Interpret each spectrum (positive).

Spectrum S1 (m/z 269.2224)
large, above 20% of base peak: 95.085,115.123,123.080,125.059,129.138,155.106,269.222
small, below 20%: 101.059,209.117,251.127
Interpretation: Fragments: 155.106 C9H15O2+, 125.059 C7H9O2+. The ion is best explained as C15H29N2O2+. Retention 5.3 min.

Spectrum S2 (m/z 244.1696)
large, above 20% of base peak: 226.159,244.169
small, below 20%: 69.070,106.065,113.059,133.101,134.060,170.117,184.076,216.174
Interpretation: Likely formula C16H21NO ([M+H]+, ion C16H22NO+). Retention 5.3 min.
Chance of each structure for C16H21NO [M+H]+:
3-anilino-1,7,7-trimethylbicyclo[2.2.1]heptan-2-one, CC12CCC(C(Nc3ccccc3)C1=O)C2(C)C (0.36)
something else (0.64)

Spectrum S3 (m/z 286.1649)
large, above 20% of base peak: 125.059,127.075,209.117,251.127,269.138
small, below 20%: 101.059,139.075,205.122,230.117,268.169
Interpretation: Peaks explained: 251.127 C14H19O4+, 125.059 C7H9O2+. The ion is C14H24NO5+. Retention 5.3 min.

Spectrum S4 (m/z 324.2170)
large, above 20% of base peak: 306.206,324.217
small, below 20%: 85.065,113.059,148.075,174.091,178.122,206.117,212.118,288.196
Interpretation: Likely formula C18H29NO4 ([M+H]+, ion C18H30NO4+). Retention 5.3 min.

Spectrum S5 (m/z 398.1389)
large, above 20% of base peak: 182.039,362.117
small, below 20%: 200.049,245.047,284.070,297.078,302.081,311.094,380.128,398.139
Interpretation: Precursor ion composition C25H20NO4+; no structure assigned. Retention 5.3 min.

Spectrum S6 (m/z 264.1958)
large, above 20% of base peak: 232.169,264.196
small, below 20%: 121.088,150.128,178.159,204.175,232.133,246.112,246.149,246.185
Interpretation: The ion is C16H26NO2+. Retention 5.4 min.

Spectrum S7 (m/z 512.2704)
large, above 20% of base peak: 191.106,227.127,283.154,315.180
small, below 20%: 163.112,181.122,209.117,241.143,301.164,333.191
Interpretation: Likely formula C22H38O12 ([M+NH4]+, ion C22H42NO12+). Retention 5.4 min.

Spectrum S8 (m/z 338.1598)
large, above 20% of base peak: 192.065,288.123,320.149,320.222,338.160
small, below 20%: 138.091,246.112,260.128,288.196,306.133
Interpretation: Likely formula C17H23NO6 ([M+H]+, ion C17H24NO6+). Retention 5.4 min.

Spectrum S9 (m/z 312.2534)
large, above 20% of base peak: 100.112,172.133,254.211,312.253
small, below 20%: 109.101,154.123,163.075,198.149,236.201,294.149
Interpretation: The ion is C18H34NO3+. Retention 5.4 min.

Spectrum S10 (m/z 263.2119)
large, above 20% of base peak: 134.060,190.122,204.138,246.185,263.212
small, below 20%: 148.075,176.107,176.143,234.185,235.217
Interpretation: The ion is C16H27N2O+. Retention 5.4 min.

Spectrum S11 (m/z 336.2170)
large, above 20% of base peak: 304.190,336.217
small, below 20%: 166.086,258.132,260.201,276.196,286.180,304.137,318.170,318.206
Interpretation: The ion is C19H30NO4+. Retention 5.5 min.

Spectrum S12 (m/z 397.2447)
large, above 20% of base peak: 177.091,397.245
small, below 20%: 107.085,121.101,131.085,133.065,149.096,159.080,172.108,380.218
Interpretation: Assigned ions: 177.091 C11H13O2+, 149.096 C10H13O+. Tentative composition C19H33N4O5+. Retention 5.5 min.

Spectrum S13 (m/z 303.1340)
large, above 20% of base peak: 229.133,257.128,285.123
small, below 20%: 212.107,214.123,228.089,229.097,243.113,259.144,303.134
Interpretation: Fragments: 285.123 C16H17N2O3+, 257.128 C15H17N2O2+, 243.113 C14H15N2O2+, 229.133 C14H17N2O+. The ion is C16H19N2O4+. Retention 5.5 min.

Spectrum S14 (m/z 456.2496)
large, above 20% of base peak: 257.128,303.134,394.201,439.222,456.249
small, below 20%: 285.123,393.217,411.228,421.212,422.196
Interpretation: The ion is C25H34N3O5+. Retention 5.5 min.

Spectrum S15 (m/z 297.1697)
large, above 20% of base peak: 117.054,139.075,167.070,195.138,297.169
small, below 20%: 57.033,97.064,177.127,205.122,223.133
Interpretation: Tentative composition C16H25O5+. Retention 5.5 min.

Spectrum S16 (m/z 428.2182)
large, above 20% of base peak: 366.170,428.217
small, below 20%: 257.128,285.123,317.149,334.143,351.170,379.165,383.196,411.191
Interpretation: The ion is C23H30N3O5+. Retention 5.5 min.

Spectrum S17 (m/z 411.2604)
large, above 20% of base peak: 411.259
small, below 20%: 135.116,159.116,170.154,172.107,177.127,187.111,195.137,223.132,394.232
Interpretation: Tentative composition C20H35N4O5+. Retention 5.5 min.

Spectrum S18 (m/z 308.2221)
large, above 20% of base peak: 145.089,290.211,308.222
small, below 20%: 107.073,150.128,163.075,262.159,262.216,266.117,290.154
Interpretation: Fragment formulas: 290.211 C18H28NO2+, 262.216 C17H28NO+, 163.075 C10H11O2+, 150.128 C10H16N+. Likely formula C18H29NO3 ([M+H]+, ion C18H30NO3+). Retention 5.5 min.

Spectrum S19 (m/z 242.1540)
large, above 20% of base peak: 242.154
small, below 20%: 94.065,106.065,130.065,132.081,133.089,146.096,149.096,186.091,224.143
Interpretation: The ion is C16H20NO+. Retention 5.5 min.

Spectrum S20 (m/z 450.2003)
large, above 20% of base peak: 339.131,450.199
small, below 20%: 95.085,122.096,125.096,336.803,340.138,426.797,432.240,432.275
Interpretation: The ion is C23H29N3NaO5+. This ion alone may not settle the call. Retention 5.6 min.

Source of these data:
Mass spectrometer: Orbitrap Fusion Lumos
Preparation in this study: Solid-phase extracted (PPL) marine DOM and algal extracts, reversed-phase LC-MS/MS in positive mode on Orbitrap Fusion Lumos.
Material: algal extract
Method: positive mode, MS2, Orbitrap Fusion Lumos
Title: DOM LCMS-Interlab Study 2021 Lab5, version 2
